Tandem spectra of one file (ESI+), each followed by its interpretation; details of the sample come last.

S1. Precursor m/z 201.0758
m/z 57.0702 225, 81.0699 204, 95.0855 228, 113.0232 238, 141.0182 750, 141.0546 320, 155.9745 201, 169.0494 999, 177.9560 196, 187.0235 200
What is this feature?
Composition C9H13O5+; not identified further. It comes off at 0.2 min.
Assigned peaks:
57.0702 C4H9+
81.0699 C6H9+
95.0855 C7H11+
113.0232 C5H5O3+
141.0182 C6H5O4+
141.0546 C7H9O3+
169.0494 C8H9O4+

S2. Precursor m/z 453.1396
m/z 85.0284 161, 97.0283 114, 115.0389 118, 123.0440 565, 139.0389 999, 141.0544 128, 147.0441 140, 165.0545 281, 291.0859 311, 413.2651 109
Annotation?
Ion C21H25O11+, likely [M+H]+ of C21H24O11; structure open. Likely class: Flavonoids. It comes off at 0.5 min.
Assigned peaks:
85.0284 C4H5O2+
97.0283 C5H5O2+
115.0389 C5H7O3+
123.0440 C7H7O2+
139.0389 C7H7O3+
141.0544 C7H9O3+
147.0441 C9H7O2+
165.0545 C9H9O3+
291.0859 C15H15O6+

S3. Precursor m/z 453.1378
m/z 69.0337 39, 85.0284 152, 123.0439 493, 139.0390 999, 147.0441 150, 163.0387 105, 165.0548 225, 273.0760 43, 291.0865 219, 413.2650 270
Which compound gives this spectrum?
Ion C21H25O11+, likely [M+H]+ of C21H24O11; structure open. Likely class: Flavonoids. It comes off at 0.9 min.
Candidates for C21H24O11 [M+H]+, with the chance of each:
Catechin 7-O-glucopyranoside, OCC1OC(Oc2cc(O)c3c(c2)OC(c2ccc(O)c(O)c2)C(O)C3)C(O)C(O)C1O (0.50)
Catechin-5-O-glucoside, OCC1OC(Oc2cc(O)cc3c2CC(O)C(c2ccc(O)c(O)c2)O3)C(O)C(O)C1O (0.17)
Catechin 4'-O-glucopyranoside, OCC1OC(Oc2ccc(C3Oc4cc(O)cc(O)c4CC3O)cc2O)C(O)C(O)C1O (0.07)
Catechin 3'-glucoside, OCC1OC(Oc2cc(C3Oc4cc(O)cc(O)c4CC3O)ccc2O)C(O)C(O)C1O (0.05)
none of these (0.21)
Assigned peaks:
85.0284 C4H5O2+
123.0439 C7H7O2+
139.0390 C7H7O3+
147.0441 C9H7O2+
163.0387 C9H7O3+
165.0548 C9H9O3+
273.0760 C15H13O5+
291.0865 C15H15O6+

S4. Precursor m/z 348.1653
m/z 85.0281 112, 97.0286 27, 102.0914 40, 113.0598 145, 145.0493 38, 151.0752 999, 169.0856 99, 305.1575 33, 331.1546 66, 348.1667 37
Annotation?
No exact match. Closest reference: 3-[4-[(2S,3R,4S,5S,6R)-3,4,5-trihydroxy-6-(hydroxymethyl)oxan-2-yl]oxyphenyl]prop-2-enoic acid, O=C(O)C=Cc1ccc(OC2OC(CO)C(O)C(O)C2O)cc1 ([M+NH4]+ 344.1340), shifted by +4.0313 (+H4). Ion C15H26NO8+, neutral C15H22O8. The link is tentative. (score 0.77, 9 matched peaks). It comes off at 0.9 min.
Assigned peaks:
85.0281 C4H5O2+
97.0286 C5H5O2+
113.0598 C6H9O2+
145.0493 C6H9O4+
151.0752 C9H11O2+
169.0856 C9H13O3+
348.1667 C15H26NO8+ precursor

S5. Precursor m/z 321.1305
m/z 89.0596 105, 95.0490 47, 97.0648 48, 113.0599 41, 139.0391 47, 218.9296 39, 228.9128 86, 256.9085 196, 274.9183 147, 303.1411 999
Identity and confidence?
Unassigned. It comes off at 0.9 min.

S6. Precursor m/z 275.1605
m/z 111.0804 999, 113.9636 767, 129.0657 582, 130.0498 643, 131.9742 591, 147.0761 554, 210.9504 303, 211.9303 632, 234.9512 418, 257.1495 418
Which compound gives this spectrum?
Ion C12H23N2O5+, likely [M+H]+ of C12H22N2O5; structure open. Likely class: Carboxylic acids and derivatives. It comes off at 1.3 min.
Candidates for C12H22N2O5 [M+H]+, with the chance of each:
N(2)-(3-hydroxy-3-methylhexanoyl)-glutamine, CCCC(C)(O)CC(=O)NC(CCC(N)=O)C(=O)O (0.10)
5-amino-2-(3-hydroxyheptanoylamino)-5-oxopentanoic acid, CCCCC(O)CC(=O)NC(CCC(N)=O)C(=O)O (in silico) (0.03)
none of these (0.87)
Assigned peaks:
111.0804 C7H11O+
129.0657 C5H9N2O2+
130.0498 C5H8NO3+
147.0761 C5H11N2O3+
257.1495 C12H21N2O4+

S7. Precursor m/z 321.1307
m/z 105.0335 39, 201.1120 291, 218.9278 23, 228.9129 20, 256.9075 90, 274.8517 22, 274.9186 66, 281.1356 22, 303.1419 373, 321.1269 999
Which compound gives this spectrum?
No annotation. It comes off at 1.5 min.

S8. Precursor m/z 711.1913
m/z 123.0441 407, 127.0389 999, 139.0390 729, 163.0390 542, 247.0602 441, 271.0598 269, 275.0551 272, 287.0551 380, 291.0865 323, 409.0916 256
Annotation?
Ion C35H35O16+, likely [M+H]+ of C35H34O16; structure open. Likely class: Flavonoids. It comes off at 1.6 min.
Candidates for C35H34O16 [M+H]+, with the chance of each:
Oc1cc(O)c2c(c1)OC(c1ccc(O)c(O)c1)C(OC1OCC(O)C(O)C1O)C2c1c(O)cc(O)c2c1OC(c1ccc(O)c(O)c1)C(O)C2 (in silico) (0.16)
Oc1cc(O)c2c(c1)OC(c1ccc(O)c(O)c1)C(O)C2c1c(OC2OCC(O)C(O)C2O)cc(O)c2c1OC(c1ccc(O)c(O)c1)C(O)C2 (0.06)
none of these (0.78)
Assigned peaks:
123.0441 C7H7O2+
127.0389 C6H7O3+
139.0390 C7H7O3+
163.0390 C9H7O3+
247.0602 C13H11O5+
271.0598 C15H11O5+
275.0551 C14H11O6+
287.0551 C15H11O6+
291.0865 C15H15O6+
409.0916 C22H17O8+

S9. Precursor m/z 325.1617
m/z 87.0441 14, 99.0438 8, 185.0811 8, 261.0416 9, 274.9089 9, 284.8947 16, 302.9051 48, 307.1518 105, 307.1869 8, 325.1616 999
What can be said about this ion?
Ion C15H26NaO6+, likely [M+Na]+ of C15H26O6; structure open. It comes off at 1.8 min.
Assigned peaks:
87.0441 C4H7O2+
99.0438 C5H7O2+
185.0811 C9H13O4+
307.1518 C15H24NaO5+
325.1616 C15H26NaO6+ precursor

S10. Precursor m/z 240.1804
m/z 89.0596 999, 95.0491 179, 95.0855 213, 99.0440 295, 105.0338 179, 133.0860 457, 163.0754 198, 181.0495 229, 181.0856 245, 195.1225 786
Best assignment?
Ion C10H26NO5+, likely [M+NH4]+ of C10H22O5; structure open. It comes off at 2.1 min.
Assigned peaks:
89.0596 C4H9O2+
95.0491 C6H7O+
95.0855 C7H11+
99.0440 C5H7O2+
195.1225 C8H19O5+

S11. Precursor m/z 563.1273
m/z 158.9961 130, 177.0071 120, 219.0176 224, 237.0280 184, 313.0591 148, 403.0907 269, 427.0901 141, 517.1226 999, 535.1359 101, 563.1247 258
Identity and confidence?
Unassigned. It comes off at 2.2 min.

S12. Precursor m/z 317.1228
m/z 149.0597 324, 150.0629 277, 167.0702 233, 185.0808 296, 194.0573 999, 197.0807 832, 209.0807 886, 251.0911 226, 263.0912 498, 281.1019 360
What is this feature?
Ion C14H21O8+, likely [M+H]+ of C14H20O8; structure open. It comes off at 2.4 min.
Assigned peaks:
149.0597 C9H9O2+
167.0702 C9H11O3+
185.0808 C9H13O4+
194.0573 C10H10O4+•
197.0807 C10H13O4+
209.0807 C11H13O4+
251.0911 C13H15O5+
263.0912 C14H15O5+
281.1019 C14H17O6+

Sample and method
Source given for the study: built environment
Instrument: Q Exactive
Study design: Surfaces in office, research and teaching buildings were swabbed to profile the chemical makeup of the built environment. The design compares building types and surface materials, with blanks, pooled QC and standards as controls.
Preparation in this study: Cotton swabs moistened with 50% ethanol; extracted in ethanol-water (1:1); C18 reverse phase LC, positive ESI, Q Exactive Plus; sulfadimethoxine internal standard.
Run details: extract: 50% ethanol; setting: research building; method: C18 positive ESI Q Exactive Plus; surface location: dining_area_table; material: wood surface swab
Dataset: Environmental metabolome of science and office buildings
Tags: built environment
